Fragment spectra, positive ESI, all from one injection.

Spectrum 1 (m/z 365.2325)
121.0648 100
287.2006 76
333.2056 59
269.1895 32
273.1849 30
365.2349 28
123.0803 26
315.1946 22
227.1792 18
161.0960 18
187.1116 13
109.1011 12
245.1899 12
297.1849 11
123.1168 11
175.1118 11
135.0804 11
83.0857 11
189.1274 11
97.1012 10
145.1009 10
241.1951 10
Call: Likely formula C21H32O5 ([M+H]+, ion C21H33O5+). (p = 0.91). tR 9.4 min.

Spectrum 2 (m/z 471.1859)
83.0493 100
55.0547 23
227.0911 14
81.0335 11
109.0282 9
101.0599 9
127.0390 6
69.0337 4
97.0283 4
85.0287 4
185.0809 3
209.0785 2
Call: Composition C22H31O11+; not identified further. (p = 0.97). tR 9.3 min.

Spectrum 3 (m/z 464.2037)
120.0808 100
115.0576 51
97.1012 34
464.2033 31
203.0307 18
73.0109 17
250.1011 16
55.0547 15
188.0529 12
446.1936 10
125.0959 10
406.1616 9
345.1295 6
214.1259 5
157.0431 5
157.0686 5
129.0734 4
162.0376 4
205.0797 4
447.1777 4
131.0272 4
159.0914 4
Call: Likely formula C23H33N3O3S2 ([M+H]+, ion C23H34N3O3S2+). (p = 0.91). tR 8.6 min.
Chance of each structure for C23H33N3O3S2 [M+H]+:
  Thioamycolamide D, CC(C)CCC1CC(=O)NC(Cc2ccccc2)C2=NC(CS2)C(=O)NC(CO)CS1, p=0.40
  CCCCCC1CC(=O)NC(Cc2ccccc2)C2=NC(CS2)C(=O)NC(CO)CS1 (in silico), p=0.05
  none of these, p=0.55

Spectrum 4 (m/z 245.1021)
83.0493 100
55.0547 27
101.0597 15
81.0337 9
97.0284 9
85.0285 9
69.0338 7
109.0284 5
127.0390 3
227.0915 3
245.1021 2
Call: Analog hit: 2-methyl-3-[(2S,3R,4S,5S,6R)-3,4,5-trihydroxy-6-(hydroxymethyl)oxan-2-yl]oxypyran-4-one | Cc1occc(=O)c1OC1OC(CO)C(O)C(O)C1O | [M+H]+ | delta -43.9898 | -CO2. Likely C11H16O6, observed as [M+H]+. Probably a carboxyl group missing; the site is not known. The formula is firmer than the structure. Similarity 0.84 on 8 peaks. tR 9.3 min.

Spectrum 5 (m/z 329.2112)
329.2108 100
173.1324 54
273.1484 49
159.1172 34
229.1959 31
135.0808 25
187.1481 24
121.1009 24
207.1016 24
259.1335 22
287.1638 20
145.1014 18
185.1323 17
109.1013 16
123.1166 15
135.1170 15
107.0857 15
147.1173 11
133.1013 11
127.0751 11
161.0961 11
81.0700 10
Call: Composition C21H29O3+; not identified further. (p = 0.98). tR 9.3 min.

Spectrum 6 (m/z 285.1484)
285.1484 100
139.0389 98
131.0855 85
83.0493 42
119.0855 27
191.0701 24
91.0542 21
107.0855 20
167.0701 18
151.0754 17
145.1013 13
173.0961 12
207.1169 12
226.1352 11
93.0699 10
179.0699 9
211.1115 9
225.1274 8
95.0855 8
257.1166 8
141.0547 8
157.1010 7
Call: Composition C18H21O3+; not identified further. (p = 1.00). tR 7.5 min.

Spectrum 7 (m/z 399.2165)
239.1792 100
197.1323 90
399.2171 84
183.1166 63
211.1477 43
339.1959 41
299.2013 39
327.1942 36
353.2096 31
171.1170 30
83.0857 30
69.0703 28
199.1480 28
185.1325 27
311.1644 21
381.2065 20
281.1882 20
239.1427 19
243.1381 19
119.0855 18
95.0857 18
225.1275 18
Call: Composition C24H31O5+; not identified further. (p = 0.97). tR 9.3 min.

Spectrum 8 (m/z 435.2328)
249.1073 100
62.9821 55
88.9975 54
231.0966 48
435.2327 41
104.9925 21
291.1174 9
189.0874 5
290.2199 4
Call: Unassigned. tR 8.6 min.

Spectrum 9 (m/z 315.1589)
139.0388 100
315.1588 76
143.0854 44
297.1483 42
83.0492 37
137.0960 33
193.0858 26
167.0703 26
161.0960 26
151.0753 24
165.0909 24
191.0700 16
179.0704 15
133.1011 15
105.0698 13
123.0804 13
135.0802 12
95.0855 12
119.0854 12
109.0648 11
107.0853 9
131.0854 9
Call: Composition C19H23O4+; not identified further. (p = 0.99). tR 7.6 min.

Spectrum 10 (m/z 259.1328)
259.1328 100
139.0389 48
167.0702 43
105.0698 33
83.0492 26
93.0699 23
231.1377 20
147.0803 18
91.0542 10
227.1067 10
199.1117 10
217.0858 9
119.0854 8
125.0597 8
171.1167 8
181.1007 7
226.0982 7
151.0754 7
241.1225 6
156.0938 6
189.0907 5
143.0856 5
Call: Composition C16H19O3+; not identified further. (p = 1.00). tR 7.6 min.

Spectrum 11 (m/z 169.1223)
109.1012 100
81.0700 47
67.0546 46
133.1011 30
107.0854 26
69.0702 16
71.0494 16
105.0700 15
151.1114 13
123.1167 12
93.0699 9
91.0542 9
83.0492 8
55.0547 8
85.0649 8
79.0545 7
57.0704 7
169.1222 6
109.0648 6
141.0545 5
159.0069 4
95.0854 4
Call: Composition C10H17O2+; not identified further. (p = 1.00). tR 8.6 min.

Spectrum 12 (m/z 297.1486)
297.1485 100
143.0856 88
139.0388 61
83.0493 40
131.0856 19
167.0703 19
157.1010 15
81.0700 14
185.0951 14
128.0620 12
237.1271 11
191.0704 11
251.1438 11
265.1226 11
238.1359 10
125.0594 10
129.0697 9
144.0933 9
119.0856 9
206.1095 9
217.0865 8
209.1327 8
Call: Composition C19H21O3+; not identified further. (p = 0.98). tR 7.5 min.

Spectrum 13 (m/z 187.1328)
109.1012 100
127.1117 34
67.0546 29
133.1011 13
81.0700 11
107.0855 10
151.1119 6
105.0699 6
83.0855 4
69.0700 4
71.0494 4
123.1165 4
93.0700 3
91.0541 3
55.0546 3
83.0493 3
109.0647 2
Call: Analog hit: 3-hydroxy-8-undecenoic acid | CCC=CCCCCC(O)CC(=O)O | [M+H]+ | delta -14.0157 | -CH2. Ion C10H19O3+, neutral C10H18O3. Reads as one CH2 fewer (demethylated form or lower homolog). tR 8.6 min.

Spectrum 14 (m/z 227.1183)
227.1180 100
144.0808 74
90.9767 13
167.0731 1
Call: Composition C14H15N2O+; not identified further. (p = 1.00). tR 8.3 min.

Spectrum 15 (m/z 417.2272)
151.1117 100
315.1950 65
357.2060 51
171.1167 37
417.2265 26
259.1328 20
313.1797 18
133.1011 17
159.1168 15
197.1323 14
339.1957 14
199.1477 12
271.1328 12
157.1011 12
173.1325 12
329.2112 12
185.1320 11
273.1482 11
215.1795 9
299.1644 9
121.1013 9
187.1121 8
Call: Composition C24H33O6+; not identified further. (p = 0.99). tR 9.3 min.

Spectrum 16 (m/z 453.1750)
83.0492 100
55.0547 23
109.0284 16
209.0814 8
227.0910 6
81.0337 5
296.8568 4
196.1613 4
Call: Composition C22H29O10+; not identified further. (p = 0.93). tR 9.4 min.
Chance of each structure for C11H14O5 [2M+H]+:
  CC=C(C)C(=O)OC1C=CC(=O)OC1CO, p=0.20
  none of these, p=0.80

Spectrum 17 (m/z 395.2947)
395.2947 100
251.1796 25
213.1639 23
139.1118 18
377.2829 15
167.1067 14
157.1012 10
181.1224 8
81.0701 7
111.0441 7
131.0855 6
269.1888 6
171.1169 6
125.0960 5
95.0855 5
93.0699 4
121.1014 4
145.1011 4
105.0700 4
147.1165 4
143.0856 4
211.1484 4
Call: Composition C27H39O2+; not identified further. (p = 0.99). tR 7.8 min.

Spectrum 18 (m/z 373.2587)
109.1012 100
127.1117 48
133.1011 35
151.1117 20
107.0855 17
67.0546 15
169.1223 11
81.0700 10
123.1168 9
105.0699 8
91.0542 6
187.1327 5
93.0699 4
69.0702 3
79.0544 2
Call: Composition C20H37O6+; not identified further. (p = 1.00). tR 8.6 min.
Chance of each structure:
  verbalactone, CCCCCC1CC(O)CC(=O)OC(CCCCC)CC(O)CC(=O)O1 as [M+H]+, p=0.09
  4-Hydroxy-10-methyl-2-oxecanone, CC1CCCCCC(O)CC(=O)O1 as [2M+H]+, p=0.04
  4-hydroxy-6-(3-methylbutyl)oxan-2-one, CC(C)CCC1CC(O)CC(=O)O1 as [2M+H]+, p=0.04
  4-hydroxy-6-pentyloxan-2-one, CCCCCC1CC(O)CC(=O)O1 as [2M+H]+, p=0.03
  none of these, p=0.80

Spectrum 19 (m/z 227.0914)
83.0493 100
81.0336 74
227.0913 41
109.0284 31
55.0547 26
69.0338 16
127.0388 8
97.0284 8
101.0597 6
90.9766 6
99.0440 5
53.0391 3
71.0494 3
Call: Composition C11H15O5+; not identified further. (p = 1.00). tR 9.3 min.

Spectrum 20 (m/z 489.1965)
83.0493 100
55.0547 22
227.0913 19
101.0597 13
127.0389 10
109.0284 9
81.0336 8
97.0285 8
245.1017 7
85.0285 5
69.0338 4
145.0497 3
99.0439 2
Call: Composition C22H33O12+; not identified further. (p = 0.99). tR 9.3 min.

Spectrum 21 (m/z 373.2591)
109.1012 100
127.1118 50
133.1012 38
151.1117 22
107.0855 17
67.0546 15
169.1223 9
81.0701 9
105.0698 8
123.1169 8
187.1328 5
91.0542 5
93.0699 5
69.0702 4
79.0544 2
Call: Composition C20H37O6+; not identified further. (p = 1.00). tR 8.2 min.
Chance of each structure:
  verbalactone, CCCCCC1CC(O)CC(=O)OC(CCCCC)CC(O)CC(=O)O1 as [M+H]+, p=0.09
  4-Hydroxy-10-methyl-2-oxecanone, CC1CCCCCC(O)CC(=O)O1 as [2M+H]+, p=0.04
  4-hydroxy-6-(3-methylbutyl)oxan-2-one, CC(C)CCC1CC(O)CC(=O)O1 as [2M+H]+, p=0.04
  4-hydroxy-6-pentyloxan-2-one, CCCCCC1CC(O)CC(=O)O1 as [2M+H]+, p=0.03
  none of these, p=0.80

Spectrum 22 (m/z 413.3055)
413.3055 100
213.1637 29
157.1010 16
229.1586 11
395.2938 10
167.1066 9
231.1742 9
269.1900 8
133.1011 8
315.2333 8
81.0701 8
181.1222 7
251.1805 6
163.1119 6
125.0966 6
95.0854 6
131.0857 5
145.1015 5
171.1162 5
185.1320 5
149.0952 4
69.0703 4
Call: Composition C27H41O3+; not identified further. (p = 1.00). tR 7.7 min.

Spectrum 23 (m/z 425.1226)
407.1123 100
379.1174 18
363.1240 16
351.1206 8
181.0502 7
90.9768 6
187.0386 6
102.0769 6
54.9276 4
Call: Formula only (level 4): ion C23H21O8+; adduct uncertain. tR 7.9 min.

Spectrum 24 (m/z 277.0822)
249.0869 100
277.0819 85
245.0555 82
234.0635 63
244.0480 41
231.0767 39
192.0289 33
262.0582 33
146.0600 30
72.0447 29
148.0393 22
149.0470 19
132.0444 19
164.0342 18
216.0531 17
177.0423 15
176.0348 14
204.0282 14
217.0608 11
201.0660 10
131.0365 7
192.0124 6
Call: Likely formula C13H12N2O5 ([M+H]+, ion C13H13N2O5+). (p = 0.80). tR 8.3 min.

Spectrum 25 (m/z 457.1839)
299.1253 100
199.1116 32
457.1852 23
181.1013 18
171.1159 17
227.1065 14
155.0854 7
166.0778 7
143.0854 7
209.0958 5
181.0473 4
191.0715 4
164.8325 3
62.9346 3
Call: Likely formula C23H30O8 ([M+Na]+, ion C23H30NaO8+). (p = 0.96). tR 8.2 min.

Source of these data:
Mass spectrometer: Q Exactive
Preparation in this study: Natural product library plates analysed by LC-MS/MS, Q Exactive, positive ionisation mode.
Method: Q Exactive, positive mode
Material: natural product library plate
Dataset: NIH NPAC ACONN Natural Products - Q-Exactive - Positive
